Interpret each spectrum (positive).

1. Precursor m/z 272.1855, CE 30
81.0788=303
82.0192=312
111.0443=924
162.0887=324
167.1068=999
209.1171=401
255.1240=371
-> Composition C14H26NO4+; not identified further. Retention time: 28.9 min.
Peaks:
  m/z 111.0443 C6H7O2+
  m/z 167.1068 C10H15O2+
  m/z 209.1171 C12H17O3+ loss of C2H9NO

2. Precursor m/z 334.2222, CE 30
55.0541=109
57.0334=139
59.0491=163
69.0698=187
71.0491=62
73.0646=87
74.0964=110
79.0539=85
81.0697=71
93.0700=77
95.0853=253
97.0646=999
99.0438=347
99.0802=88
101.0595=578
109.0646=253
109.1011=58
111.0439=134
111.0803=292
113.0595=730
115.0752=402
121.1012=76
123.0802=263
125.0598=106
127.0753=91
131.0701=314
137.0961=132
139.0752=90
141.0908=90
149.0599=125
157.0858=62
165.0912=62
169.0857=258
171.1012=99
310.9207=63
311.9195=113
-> C16H32NO6+; most likely C16H28O6 as [M+NH4]+. No structure assigned. Retention time: 28.9 min.
Peaks:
  m/z 55.0541 C4H7+
  m/z 57.0334 C3H5O+
  m/z 59.0491 C3H7O+
  m/z 69.0698 C5H9+
  m/z 71.0491 C4H7O+
  m/z 73.0646 C4H9O+
  m/z 79.0539 C6H7+
  m/z 81.0697 C6H9+
  m/z 93.0700 C7H9+
  m/z 95.0853 C7H11+
  m/z 97.0646 C6H9O+
  m/z 99.0438 C5H7O2+
  m/z 99.0802 C6H11O+
  m/z 101.0595 C5H9O2+
  m/z 109.0646 C7H9O+
  m/z 109.1011 C8H13+
  m/z 111.0439 C6H7O2+
  m/z 111.0803 C7H11O+
  m/z 113.0595 C6H9O2+
  m/z 115.0752 C6H11O2+
  m/z 121.1012 C9H13+
  m/z 123.0802 C8H11O+
  m/z 125.0598 C7H9O2+
  m/z 127.0753 C7H11O2+
  m/z 131.0701 C6H11O3+
  m/z 137.0961 C9H13O+
  m/z 139.0752 C8H11O2+
  m/z 141.0908 C8H13O2+
  m/z 149.0599 C9H9O2+
  m/z 157.0858 C8H13O3+
  m/z 165.0912 C10H13O2+
  m/z 169.0857 C9H13O3+
  m/z 171.1012 C9H15O3+

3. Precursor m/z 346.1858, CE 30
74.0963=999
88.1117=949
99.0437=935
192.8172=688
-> Composition C16H28NO7+; not identified further. Retention time: 28.9 min.
Peaks:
  m/z 74.0963 C4H12N+
  m/z 88.1117 C5H14N+
  m/z 99.0437 C5H7O2+

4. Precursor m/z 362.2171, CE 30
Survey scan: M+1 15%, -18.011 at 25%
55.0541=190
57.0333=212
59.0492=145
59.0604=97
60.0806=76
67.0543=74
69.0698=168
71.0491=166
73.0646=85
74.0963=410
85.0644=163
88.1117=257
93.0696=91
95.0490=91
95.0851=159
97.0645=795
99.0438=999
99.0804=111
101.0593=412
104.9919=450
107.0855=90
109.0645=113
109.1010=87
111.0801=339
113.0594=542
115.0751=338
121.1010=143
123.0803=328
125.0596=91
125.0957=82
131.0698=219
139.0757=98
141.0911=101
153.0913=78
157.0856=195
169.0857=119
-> Best ion formula, uncertain: C17H32NO7+. Retention time: 28.9 min.
Peaks:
  m/z 55.0541 C4H7+
  m/z 57.0333 C3H5O+
  m/z 59.0492 C3H7O+
  m/z 67.0543 C5H7+
  m/z 69.0698 C5H9+
  m/z 71.0491 C4H7O+
  m/z 73.0646 C4H9O+
  m/z 85.0644 C5H9O+
  m/z 93.0696 C7H9+
  m/z 95.0490 C6H7O+
  m/z 95.0851 C7H11+
  m/z 97.0645 C6H9O+
  m/z 99.0438 C5H7O2+
  m/z 99.0804 C6H11O+
  m/z 101.0593 C5H9O2+
  m/z 107.0855 C8H11+
  m/z 109.0645 C7H9O+
  m/z 109.1010 C8H13+
  m/z 111.0801 C7H11O+
  m/z 113.0594 C6H9O2+
  m/z 115.0751 C6H11O2+
  m/z 121.1010 C9H13+
  m/z 123.0803 C8H11O+
  m/z 125.0596 C7H9O2+
  m/z 125.0957 C8H13O+
  m/z 131.0698 C6H11O3+
  m/z 139.0757 C8H11O2+
  m/z 141.0911 C8H13O2+
  m/z 153.0913 C9H13O2+
  m/z 157.0856 C8H13O3+
  m/z 169.0857 C9H13O3+

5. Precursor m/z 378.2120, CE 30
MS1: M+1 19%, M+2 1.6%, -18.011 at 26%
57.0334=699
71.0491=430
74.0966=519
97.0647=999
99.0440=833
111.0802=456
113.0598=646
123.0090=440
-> Composition C17H32NO8+; not identified further. Retention time: 28.9 min.
Peaks:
  m/z 57.0334 C3H5O+
  m/z 71.0491 C4H7O+
  m/z 97.0647 C6H9O+
  m/z 99.0440 C5H7O2+
  m/z 111.0802 C7H11O+
  m/z 113.0598 C6H9O2+

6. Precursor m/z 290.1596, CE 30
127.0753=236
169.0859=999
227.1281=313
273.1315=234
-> Composition C13H24NO6+; not identified further. Retention time: 29.0 min.
Peaks:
  m/z 127.0753 C7H11O2+
  m/z 169.0859 C9H13O3+
  m/z 227.1281 C12H19O4+ loss of CH5NO2

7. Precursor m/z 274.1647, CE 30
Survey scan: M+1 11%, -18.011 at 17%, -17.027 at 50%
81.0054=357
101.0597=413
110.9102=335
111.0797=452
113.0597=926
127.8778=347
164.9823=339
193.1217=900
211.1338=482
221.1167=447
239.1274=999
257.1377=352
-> C13H24NO5+; most likely C13H20O5 as [M+NH4]+. No structure assigned. Retention time: 29.0 min.
Peaks:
  m/z 101.0597 C5H9O2+
  m/z 111.0797 C7H11O+
  m/z 113.0597 C6H9O2+
  m/z 193.1217 C12H17O2+ loss of CH7NO3
  m/z 221.1167 C13H17O3+ loss of 2 H2O + NH3
  m/z 239.1274 C13H19O4+ loss of H2O + NH3
  m/z 257.1377 C13H21O5+ loss of NH3

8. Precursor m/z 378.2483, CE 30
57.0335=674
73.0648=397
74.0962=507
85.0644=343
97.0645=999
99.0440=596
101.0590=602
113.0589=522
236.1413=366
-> Composition C18H36NO7+; not identified further. Retention time: 29.0 min.
Peaks:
  m/z 57.0335 C3H5O+
  m/z 73.0648 C4H9O+
  m/z 85.0644 C5H9O+
  m/z 97.0645 C6H9O+
  m/z 99.0440 C5H7O2+
  m/z 101.0590 C5H9O2+
  m/z 113.0589 C6H9O2+

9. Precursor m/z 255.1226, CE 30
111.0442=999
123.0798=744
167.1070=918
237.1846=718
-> Composition C13H19O5+; not identified further. This ion alone may not settle the call. Retention time: 29.0 min.
Peaks:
  m/z 111.0442 C6H7O2+
  m/z 123.0798 C8H11O+
  m/z 167.1070 C10H15O2+ loss of C3H4O3

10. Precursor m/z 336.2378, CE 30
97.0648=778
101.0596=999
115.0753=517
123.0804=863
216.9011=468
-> Composition C16H34NO6+; not identified further. Retention time: 29.0 min.
Peaks:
  m/z 97.0648 C6H9O+
  m/z 101.0596 C5H9O2+
  m/z 115.0753 C6H11O2+
  m/z 123.0804 C8H11O+

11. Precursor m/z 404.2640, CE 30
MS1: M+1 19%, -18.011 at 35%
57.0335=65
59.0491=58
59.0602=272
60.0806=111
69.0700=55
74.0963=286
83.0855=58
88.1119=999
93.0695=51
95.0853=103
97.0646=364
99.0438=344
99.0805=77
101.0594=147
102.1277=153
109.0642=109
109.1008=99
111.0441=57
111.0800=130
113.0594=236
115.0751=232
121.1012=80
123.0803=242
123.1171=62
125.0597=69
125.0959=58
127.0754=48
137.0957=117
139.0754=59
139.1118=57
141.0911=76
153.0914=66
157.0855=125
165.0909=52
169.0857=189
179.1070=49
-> Best ion formula, uncertain: C20H38NO7+. Retention time: 29.0 min.
Peaks:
  m/z 57.0335 C3H5O+
  m/z 59.0491 C3H7O+
  m/z 60.0806 C3H10N+
  m/z 69.0700 C5H9+
  m/z 74.0963 C4H12N+
  m/z 83.0855 C6H11+
  m/z 88.1119 C5H14N+
  m/z 93.0695 C7H9+
  m/z 95.0853 C7H11+
  m/z 97.0646 C6H9O+
  m/z 99.0438 C5H7O2+
  m/z 99.0805 C6H11O+
  m/z 101.0594 C5H9O2+
  m/z 102.1277 C6H16N+
  m/z 109.0642 C7H9O+
  m/z 109.1008 C8H13+
  m/z 111.0441 C6H7O2+
  m/z 111.0800 C7H11O+
  m/z 113.0594 C6H9O2+
  m/z 115.0751 C6H11O2+
  m/z 121.1012 C9H13+
  m/z 123.0803 C8H11O+
  m/z 123.1171 C9H15+
  m/z 125.0597 C7H9O2+
  m/z 125.0959 C8H13O+
  m/z 127.0754 C7H11O2+
  m/z 137.0957 C9H13O+
  m/z 139.0754 C8H11O2+
  m/z 139.1118 C9H15O+
  m/z 141.0911 C8H13O2+
  m/z 153.0914 C9H13O2+
  m/z 157.0855 C8H13O3+
  m/z 165.0909 C10H13O2+
  m/z 169.0857 C9H13O3+
  m/z 179.1070 C11H15O2+

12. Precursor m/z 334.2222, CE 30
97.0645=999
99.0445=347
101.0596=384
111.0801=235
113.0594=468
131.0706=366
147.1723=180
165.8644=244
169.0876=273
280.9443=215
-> Composition C16H32NO6+; not identified further. Retention time: 29.0 min.
Peaks:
  m/z 97.0645 C6H9O+
  m/z 99.0445 C5H7O2+
  m/z 101.0596 C5H9O2+
  m/z 111.0801 C7H11O+
  m/z 113.0594 C6H9O2+
  m/z 131.0706 C6H11O3+
  m/z 169.0876 C12H11N+•

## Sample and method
Source: Caenorhabditis elegans
Acquired on: Thermo Orbitrap ID-X Tribrid
Study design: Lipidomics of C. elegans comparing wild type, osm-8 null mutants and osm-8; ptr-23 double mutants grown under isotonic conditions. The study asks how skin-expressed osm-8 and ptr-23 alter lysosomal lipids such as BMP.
Medium: NGM plates with OP50, 51 mM NaCl
Material: whole worms (day 1 adults)
Method: positive mode lipidomics, C18
Time: day 1 adult
Genotype: wild type
Title: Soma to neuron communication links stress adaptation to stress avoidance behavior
